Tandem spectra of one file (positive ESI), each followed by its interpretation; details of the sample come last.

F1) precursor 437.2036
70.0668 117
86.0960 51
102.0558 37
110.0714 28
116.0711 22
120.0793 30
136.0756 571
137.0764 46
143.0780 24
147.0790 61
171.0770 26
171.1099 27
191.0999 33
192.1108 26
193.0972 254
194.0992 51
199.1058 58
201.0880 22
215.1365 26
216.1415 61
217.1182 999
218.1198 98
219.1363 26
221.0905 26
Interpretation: C20H29N4O7+; most likely C20H28N4O7 as [M+H]+. No structure assigned. RT = 1.0 min.
Candidates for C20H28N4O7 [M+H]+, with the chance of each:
CC(O)C(NC(=O)C1CCCN1C(=O)C(Cc1ccc(O)cc1)NC(=O)CN)C(=O)O (in silico): 0.08
CC(O)C(NC(=O)C(Cc1ccc(O)cc1)NC(=O)CN)C(=O)N1CCCC1C(=O)O (in silico): 0.05
other: 0.87
Fragment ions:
86.0960 C5H12N+
136.0756 C8H10NO+
193.0972 C10H13N2O2+
217.1182 C9H17N2O4+

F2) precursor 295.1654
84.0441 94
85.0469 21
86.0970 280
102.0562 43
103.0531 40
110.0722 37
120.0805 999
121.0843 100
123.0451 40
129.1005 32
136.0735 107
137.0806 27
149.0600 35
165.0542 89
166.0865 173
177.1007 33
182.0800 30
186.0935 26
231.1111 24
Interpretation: Composition C15H23N2O4+; not identified further. Class: Carboxylic acids and derivatives. RT = 1.2 min.
Fragment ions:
84.0441 C4H6NO+
86.0970 C5H12N+
165.0542 C9H9O3+
166.0865 C9H12NO2+

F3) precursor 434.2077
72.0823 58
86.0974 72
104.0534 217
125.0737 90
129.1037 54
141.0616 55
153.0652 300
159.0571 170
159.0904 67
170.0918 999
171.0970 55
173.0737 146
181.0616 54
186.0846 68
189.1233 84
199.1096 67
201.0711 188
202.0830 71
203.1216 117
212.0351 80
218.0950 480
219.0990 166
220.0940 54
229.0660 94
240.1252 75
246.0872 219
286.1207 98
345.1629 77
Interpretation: C17H32N5O6S+; most likely C17H31N5O6S as [M+H]+. No structure assigned. RT = 1.3 min.
Candidates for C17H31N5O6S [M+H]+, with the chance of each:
CSCCC(NC(=O)C(N)CC(N)=O)C(=O)NC(C(=O)NC(C)C(=O)O)C(C)C (in silico): 0.18
other: 0.82
Fragment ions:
104.0534 C4H10NS+
153.0652 C7H9N2O2+
170.0918 C7H12N3O2+
173.0737 C7H13N2OS+
189.1233 C8H17N2O3+
203.1216 C9H19N2OS+
218.0950 C8H16N3O2S+
286.1207 C12H20N3O3S+

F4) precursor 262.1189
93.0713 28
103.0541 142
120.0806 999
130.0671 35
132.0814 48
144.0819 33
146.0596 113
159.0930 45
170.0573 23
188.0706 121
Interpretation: C13H16N3O3+; most likely C13H15N3O3 as [M+H]+. No structure assigned. RT = 1.7 min.
Candidates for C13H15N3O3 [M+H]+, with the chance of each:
Glycyl-tryptophan, NCC(=O)NC(Cc1c[nH]c2ccccc12)C(=O)O: 0.36
other: 0.64
Fragment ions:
103.0541 C8H7+
132.0814 C9H10N+
146.0596 C9H8NO+
188.0706 C11H10NO2+

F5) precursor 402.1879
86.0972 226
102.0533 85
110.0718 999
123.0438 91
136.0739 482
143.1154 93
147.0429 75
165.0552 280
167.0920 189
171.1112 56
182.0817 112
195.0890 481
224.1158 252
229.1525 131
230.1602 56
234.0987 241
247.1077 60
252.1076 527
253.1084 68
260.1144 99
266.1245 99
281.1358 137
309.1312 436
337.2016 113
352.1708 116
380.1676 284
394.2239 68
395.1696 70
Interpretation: Unassigned. RT = 1.8 min

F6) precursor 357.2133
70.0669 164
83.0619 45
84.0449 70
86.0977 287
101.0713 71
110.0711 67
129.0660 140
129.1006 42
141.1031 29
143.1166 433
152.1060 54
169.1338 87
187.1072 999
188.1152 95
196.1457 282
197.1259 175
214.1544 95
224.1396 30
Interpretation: C16H29N4O5+; most likely C16H28N4O5 as [M+H]+. No structure assigned. RT = 2.0 min.
Candidates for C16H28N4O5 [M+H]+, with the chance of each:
CCC(C)C(NC(=O)CN)C(=O)N1CCCC1C(=O)NC(C)C(=O)O (in silico): 0.08
CC(C)CC(NC(=O)CN)C(=O)N1CCCC1C(=O)NC(C)C(=O)O (in silico): 0.04
other: 0.88
Fragment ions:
84.0449 C4H6NO+
101.0713 C4H9N2O+
110.0711 C5H8N3+
129.0660 C5H9N2O2+
152.1060 C9H14NO+
169.1338 C9H17N2O+
187.1072 C8H15N2O3+
214.1544 C10H20N3O2+

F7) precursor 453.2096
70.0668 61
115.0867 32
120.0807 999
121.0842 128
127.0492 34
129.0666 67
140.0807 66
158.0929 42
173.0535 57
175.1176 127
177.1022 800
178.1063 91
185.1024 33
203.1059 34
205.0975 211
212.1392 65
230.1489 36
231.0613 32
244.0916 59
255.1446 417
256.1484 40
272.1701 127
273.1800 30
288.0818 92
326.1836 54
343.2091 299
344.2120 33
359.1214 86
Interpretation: Unknown. RT = 2.4 min

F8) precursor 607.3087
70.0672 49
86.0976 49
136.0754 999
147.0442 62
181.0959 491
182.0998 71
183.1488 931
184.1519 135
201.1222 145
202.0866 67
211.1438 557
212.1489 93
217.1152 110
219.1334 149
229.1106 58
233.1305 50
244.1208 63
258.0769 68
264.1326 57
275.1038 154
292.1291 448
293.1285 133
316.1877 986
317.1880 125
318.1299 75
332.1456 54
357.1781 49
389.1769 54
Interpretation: C28H43N6O9+; most likely C28H42N6O9 as [M+H]+. No structure assigned. RT = 2.6 min.
Candidates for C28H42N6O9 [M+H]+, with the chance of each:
CC(C)CC(NC(=O)C1CCCN1C(=O)C(CCC(N)=O)NC(=O)C(N)Cc1ccc(O)cc1)C(=O)NC(CO)C(=O)O (in silico): 0.08
CCC(C)C(NC(=O)C1CCCN1C(=O)C(CCC(N)=O)NC(=O)C(N)Cc1ccc(O)cc1)C(=O)NC(CO)C(=O)O (in silico): 0.05
other: 0.87
Fragment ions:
136.0754 C8H10NO+
147.0442 C9H7O2+
183.1488 C10H19N2O+
202.0866 C12H12NO2+
211.1438 C11H19N2O2+
219.1334 C9H19N2O4+
258.0769 C15H8N5+
275.1038 C15H11N6+
292.1291 C14H18N3O4+
293.1285 C18H17N2O2+
318.1299 C12H20N3O7+
332.1456 C13H22N3O7+
389.1769 C14H25N6O7+

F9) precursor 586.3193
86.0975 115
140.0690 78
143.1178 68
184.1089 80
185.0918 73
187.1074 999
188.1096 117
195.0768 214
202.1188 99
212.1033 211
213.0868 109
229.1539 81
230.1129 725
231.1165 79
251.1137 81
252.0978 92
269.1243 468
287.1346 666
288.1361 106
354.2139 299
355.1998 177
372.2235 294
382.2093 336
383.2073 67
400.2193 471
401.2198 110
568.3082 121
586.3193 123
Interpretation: C25H44N7O9+; most likely C25H43N7O9 as [M+H]+. No structure assigned. Class: Polypeptides. RT = 2.6 min.
Fragment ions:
143.1178 C7H15N2O+
185.0918 C8H13N2O3+
187.1074 C8H15N2O3+
195.0768 C9H11N2O3+
202.1188 C8H16N3O3+
212.1033 C9H14N3O3+
213.0868 C9H13N2O4+
229.1539 C11H21N2O3+
230.1129 C9H16N3O4+
251.1137 C11H15N4O3+
252.0978 C11H14N3O4+
269.1243 C11H17N4O4+
287.1346 C11H19N4O5+
354.2139 C16H28N5O4+
355.1998 C18H29NO6+•
383.2073 C20H31O7+
400.2193 C17H30N5O6+
568.3082 C25H42N7O8+
586.3193 C25H44N7O9+ precursor

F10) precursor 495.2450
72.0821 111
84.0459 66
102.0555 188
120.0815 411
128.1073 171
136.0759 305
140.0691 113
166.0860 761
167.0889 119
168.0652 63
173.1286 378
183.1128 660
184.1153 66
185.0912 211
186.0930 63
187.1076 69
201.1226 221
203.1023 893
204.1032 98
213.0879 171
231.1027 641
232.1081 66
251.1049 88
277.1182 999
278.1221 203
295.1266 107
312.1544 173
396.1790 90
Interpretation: C23H35N4O8+; most likely C23H34N4O8 as [M+H]+. No structure assigned. RT = 2.8 min.
Candidates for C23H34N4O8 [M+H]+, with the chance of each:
CC(C)C(N)C(=O)NC(C(=O)NC(CCC(=O)O)C(=O)NC(Cc1ccccc1)C(=O)O)C(C)O (in silico): 0.17
other: 0.83
Fragment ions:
102.0555 C4H8NO2+
128.1073 C7H14NO+
136.0759 C8H10NO+
140.0691 C5H8N4O+•
166.0860 C9H12NO2+
168.0652 C8H10NO3+
173.1286 C8H17N2O2+
183.1128 C9H15N2O2+
185.0912 C8H13N2O3+
187.1076 C8H15N2O3+
201.1226 C9H17N2O3+
203.1023 C8H15N2O4+
277.1182 C14H17N2O4+
312.1544 C14H22N3O5+

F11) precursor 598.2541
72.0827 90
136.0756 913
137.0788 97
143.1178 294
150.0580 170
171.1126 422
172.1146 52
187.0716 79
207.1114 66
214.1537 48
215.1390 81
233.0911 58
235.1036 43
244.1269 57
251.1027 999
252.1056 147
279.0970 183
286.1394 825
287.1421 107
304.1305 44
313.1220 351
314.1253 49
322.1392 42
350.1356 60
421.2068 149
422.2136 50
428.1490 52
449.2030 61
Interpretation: C26H40N5O9S+; most likely C26H39N5O9S as [M+H]+. No structure assigned. Class: Polypeptides. RT = 2.8 min.
Candidates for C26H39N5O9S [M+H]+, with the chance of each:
CSCCC(NC(=O)C(Cc1ccc(O)cc1)NC(=O)C(CC(=O)O)NC(=O)C(C)NC(=O)C(N)C(C)C)C(=O)O (in silico): 0.16
other: 0.84
Fragment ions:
136.0756 C8H10NO+
143.1178 C7H15N2O+
150.0580 C5H12NO2S+
171.1126 C8H15N2O2+
187.0716 C7H11N2O4+
215.1390 C10H19N2O3+
233.0911 C12H13N2O3+
235.1036 C7H15N4O5+
251.1027 C12H15N2O4+
279.0970 C13H15N2O5+
286.1394 C12H20N3O5+
322.1392 C15H20N3O5+
422.2136 C17H32N3O9+
428.1490 C18H26N3O7S+
449.2030 C21H29N4O7+

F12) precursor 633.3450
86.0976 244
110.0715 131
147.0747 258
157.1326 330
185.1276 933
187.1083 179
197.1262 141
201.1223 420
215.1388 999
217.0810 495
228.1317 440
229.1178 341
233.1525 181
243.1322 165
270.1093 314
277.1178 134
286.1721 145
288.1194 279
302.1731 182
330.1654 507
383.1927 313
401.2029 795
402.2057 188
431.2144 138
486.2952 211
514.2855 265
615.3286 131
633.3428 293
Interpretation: C27H49N6O11+; most likely C27H48N6O11 as [M+H]+. No structure assigned. RT = 2.9 min.
Fragment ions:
110.0715 C5H8N3+
157.1326 C8H17N2O+
185.1276 C9H17N2O2+
187.1083 C8H15N2O3+
197.1262 C8H15N5O+•
201.1223 C9H17N2O3+
215.1388 C10H19N2O3+
217.0810 C8H13N2O5+
228.1317 C8H16N6O2+•
229.1178 C10H17N2O4+
233.1525 C15H21O2+
243.1322 C9H17N5O3+•
270.1093 C13H18O6+•
277.1178 C14H17N2O4+
286.1721 C8H24N5O6+
288.1194 C11H18N3O6+
330.1654 C14H24N3O6+
383.1927 C17H27N4O6+
486.2952 C25H38N6O4+•
514.2855 C23H40N5O8+
633.3428 C27H49N6O11+ precursor

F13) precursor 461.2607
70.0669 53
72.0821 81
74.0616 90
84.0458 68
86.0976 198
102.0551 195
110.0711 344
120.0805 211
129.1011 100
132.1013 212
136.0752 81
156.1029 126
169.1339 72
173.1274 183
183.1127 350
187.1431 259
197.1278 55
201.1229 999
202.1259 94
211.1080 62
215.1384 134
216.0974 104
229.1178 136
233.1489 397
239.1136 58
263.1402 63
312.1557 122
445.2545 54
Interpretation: C20H37N4O8+; most likely C20H36N4O8 as [M+H]+. No structure assigned. RT = 2.9 min.
Candidates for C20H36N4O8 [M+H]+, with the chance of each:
CC(C)CC(NC(=O)C(NC(=O)C(NC(=O)C(N)CCC(=O)O)C(C)C)C(C)O)C(=O)O (in silico): 0.08
CCC(C)C(NC(=O)C(NC(=O)C(NC(=O)C(N)CCC(=O)O)C(C)C)C(C)O)C(=O)O (in silico): 0.05
other: 0.87
Fragment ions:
102.0551 C4H8NO2+
110.0711 C5H8N3+
129.1011 C6H13N2O+
132.1013 C6H14NO2+
136.0752 C8H10NO+
169.1339 C9H17N2O+
173.1274 C8H17N2O2+
183.1127 C9H15N2O2+
187.1431 C9H19N2O2+
197.1278 C10H17N2O2+
201.1229 C9H17N2O3+
211.1080 C10H15N2O3+
215.1384 C10H19N2O3+
216.0974 C8H14N3O4+
229.1178 C10H17N2O4+
233.1489 C10H21N2O4+
239.1136 C10H15N4O3+
312.1557 C14H22N3O5+

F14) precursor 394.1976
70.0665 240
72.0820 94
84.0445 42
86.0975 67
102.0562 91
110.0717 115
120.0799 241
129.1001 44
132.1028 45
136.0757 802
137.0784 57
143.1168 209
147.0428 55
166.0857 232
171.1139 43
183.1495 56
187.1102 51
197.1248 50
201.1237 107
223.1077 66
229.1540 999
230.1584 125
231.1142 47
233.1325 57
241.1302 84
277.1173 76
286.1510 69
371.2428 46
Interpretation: C19H28N3O6+; most likely C19H27N3O6 as [M+H]+. No structure assigned. RT = 2.9 min.
Fragment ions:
84.0445 C4H6NO+
110.0717 C5H8N3+
136.0757 C8H10NO+
143.1168 C7H15N2O+
166.0857 C9H12NO2+
183.1495 C10H19N2O+
201.1237 C9H17N2O3+
223.1077 C11H15N2O3+
229.1540 C11H21N2O3+
233.1325 C18H17+
277.1173 C14H17N2O4+

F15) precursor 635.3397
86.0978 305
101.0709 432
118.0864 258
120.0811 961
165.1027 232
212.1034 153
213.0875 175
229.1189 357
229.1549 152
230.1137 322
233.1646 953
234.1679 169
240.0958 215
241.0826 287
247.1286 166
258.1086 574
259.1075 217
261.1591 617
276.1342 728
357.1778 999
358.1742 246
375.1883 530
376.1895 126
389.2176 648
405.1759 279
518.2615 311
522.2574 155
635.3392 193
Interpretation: C30H47N6O9+; most likely C30H46N6O9 as [M+H]+. No structure assigned. RT = 3.2 min.
Candidates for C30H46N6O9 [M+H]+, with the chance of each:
CCC(C)C(N)C(=O)NC(Cc1ccccc1)C(=O)NC(CCC(N)=O)C(=O)NC(CCC(=O)O)C(=O)NC(C(=O)O)C(C)C (in silico): 0.22
other: 0.78
Fragment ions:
101.0709 C4H9N2O+
118.0864 C5H12NO2+
165.1027 C9H13N2O+
212.1034 C9H14N3O3+
229.1549 C11H21N2O3+
230.1137 C9H16N3O4+
233.1646 C14H21N2O+
247.1286 C10H19N2O5+
258.1086 C10H16N3O5+
259.1075 C14H15N2O3+
261.1591 C15H21N2O2+
276.1342 C14H18N3O3+
405.1759 C19H25N4O6+
518.2615 C25H36N5O7+
635.3392 C30H47N6O9+ precursor

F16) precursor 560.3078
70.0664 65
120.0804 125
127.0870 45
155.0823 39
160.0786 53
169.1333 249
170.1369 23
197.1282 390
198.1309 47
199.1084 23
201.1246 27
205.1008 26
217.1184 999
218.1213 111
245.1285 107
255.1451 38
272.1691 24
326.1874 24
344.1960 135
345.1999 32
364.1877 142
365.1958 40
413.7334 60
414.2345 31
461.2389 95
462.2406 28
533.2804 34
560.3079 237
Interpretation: C28H42N5O7+; most likely C28H41N5O7 as [M+H]+. No structure assigned. RT = 3.2 min.
Candidates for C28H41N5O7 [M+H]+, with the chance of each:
CC(C)C(N)C(=O)N1CCCC1C(=O)NC(Cc1ccccc1)C(=O)N1CCCC1C(=O)NC(C(=O)O)C(C)O (in silico): 0.23
other: 0.77
Fragment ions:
127.0870 C6H11N2O+
169.1333 C9H17N2O+
197.1282 C10H17N2O2+
217.1184 C9H17N2O4+
245.1285 C14H17N2O2+
344.1960 C19H26N3O3+
461.2389 C23H33N4O6+
560.3079 C28H42N5O7+ precursor

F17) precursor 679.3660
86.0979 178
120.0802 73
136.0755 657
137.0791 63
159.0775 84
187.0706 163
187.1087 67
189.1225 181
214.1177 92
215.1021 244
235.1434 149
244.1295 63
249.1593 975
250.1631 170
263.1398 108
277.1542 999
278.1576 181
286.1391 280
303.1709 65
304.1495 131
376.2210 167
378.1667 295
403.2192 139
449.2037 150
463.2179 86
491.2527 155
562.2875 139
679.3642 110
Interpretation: C32H51N6O10+; most likely C32H50N6O10 as [M+H]+. No structure assigned. Class: Polypeptides. RT = 3.3 min.
Fragment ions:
136.0755 C8H10NO+
187.0706 C7H11N2O4+
189.1225 C8H17N2O3+
214.1177 C9H16N3O3+
215.1021 C9H15N2O4+
235.1434 C13H19N2O2+
244.1295 C10H18N3O4+
249.1593 C14H21N2O2+
277.1542 C15H21N2O3+
286.1391 C12H20N3O5+
303.1709 C17H23N2O3+
304.1495 C12H22N3O6+
403.2192 C17H31N4O7+
463.2179 C22H31N4O7+
491.2527 C29H35N2O5+
562.2875 C27H40N5O8+

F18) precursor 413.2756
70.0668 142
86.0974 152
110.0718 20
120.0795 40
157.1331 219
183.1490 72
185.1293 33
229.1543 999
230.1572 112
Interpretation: C20H37N4O5+; most likely C20H36N4O5 as [M+H]+. No structure assigned. RT = 3.4 min.
Fragment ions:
157.1331 C8H17N2O+
183.1490 C10H19N2O+
229.1543 C11H21N2O3+

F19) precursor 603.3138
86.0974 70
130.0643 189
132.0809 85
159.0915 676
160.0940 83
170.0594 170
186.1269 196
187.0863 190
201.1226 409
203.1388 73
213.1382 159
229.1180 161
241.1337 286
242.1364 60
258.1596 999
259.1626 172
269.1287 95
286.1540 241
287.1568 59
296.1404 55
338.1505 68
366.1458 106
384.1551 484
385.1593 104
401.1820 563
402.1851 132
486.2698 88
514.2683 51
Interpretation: C29H43N6O8+; most likely C29H42N6O8 as [M+H]+. No structure assigned. RT = 3.5 min.
Candidates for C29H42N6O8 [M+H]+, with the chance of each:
CCC(C)C(NC(=O)C(CC(=O)O)NC(=O)C(NC(=O)C(N)Cc1c[nH]c2ccccc12)C(C)C)C(=O)NC(C)C(=O)O (in silico): 0.08
CC(C)CC(NC(=O)C(CC(=O)O)NC(=O)C(NC(=O)C(N)Cc1c[nH]c2ccccc12)C(C)C)C(=O)NC(C)C(=O)O (in silico): 0.07
other: 0.85
Fragment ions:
130.0643 C9H8N+
132.0809 C9H10N+
159.0915 C10H11N2+
170.0594 C11H8NO+
186.1269 C13H16N+
187.0863 C11H11N2O+
201.1226 C9H17N2O3+
203.1388 C9H19N2O3+
213.1382 C14H17N2+
229.1180 C10H17N2O4+
241.1337 C15H17N2O+
258.1596 C15H20N3O+
269.1287 C16H17N2O2+
286.1540 C16H20N3O2+
338.1505 C19H20N3O3+
384.1551 C20H22N3O5+
401.1820 C20H25N4O5+
486.2698 C25H36N5O5+

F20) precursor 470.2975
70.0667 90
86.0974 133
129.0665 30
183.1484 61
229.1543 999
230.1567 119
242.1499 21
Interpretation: Composition C22H40N5O6+; not identified further. RT = 3.5 min.
Fragment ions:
183.1484 C10H19N2O+
229.1543 C11H21N2O3+

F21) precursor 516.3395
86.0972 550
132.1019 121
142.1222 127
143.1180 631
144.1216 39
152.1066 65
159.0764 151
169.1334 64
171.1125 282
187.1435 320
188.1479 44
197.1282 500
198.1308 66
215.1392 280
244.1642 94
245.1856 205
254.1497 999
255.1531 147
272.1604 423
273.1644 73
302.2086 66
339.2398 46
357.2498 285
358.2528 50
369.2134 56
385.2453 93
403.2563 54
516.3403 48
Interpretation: C24H46N5O7+; most likely C24H45N5O7 as [M+H]+. No structure assigned. RT = 3.6 min.
Fragment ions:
86.0972 C5H12N+
132.1019 C6H14NO2+
142.1222 C8H16NO+
143.1180 C7H15N2O+
152.1066 C9H14NO+
159.0764 C6H11N2O3+
169.1334 C9H17N2O+
171.1125 C8H15N2O2+
187.1435 C9H19N2O2+
197.1282 C10H17N2O2+
215.1392 C10H19N2O3+
245.1856 C12H25N2O3+
254.1497 C12H20N3O3+
272.1604 C12H22N3O4+
357.2498 C17H33N4O4+
369.2134 C17H29N4O5+
516.3403 C24H46N5O7+ precursor

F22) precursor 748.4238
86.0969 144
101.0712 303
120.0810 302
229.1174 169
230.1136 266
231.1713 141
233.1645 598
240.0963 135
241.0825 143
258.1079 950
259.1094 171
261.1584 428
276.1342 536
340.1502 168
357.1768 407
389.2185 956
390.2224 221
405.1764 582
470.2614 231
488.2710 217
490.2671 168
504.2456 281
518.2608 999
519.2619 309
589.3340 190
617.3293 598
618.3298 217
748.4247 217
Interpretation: C36H58N7O10+; most likely C36H57N7O10 as [M+H]+. No structure assigned. RT = 3.6 min.
Fragment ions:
86.0969 C5H12N+
101.0712 C4H9N2O+
229.1174 C10H17N2O4+
233.1645 C14H21N2O+
240.0963 C8H12N6O3+•
258.1079 C10H16N3O5+
276.1342 C14H18N3O3+
357.1768 C15H25N4O6+
389.2185 C20H29N4O4+
470.2614 C21H36N5O7+
488.2710 C21H38N5O8+
504.2456 C24H34N5O7+
518.2608 C25H36N5O7+
748.4247 C36H58N7O10+ precursor

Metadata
Sample origin: Mus musculus
Instrument: impact
Study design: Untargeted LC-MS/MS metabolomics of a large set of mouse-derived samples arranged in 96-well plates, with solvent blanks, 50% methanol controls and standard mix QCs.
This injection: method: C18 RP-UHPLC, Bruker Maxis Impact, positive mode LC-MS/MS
Keywords: GNPS, Metabolomics, mus musculus
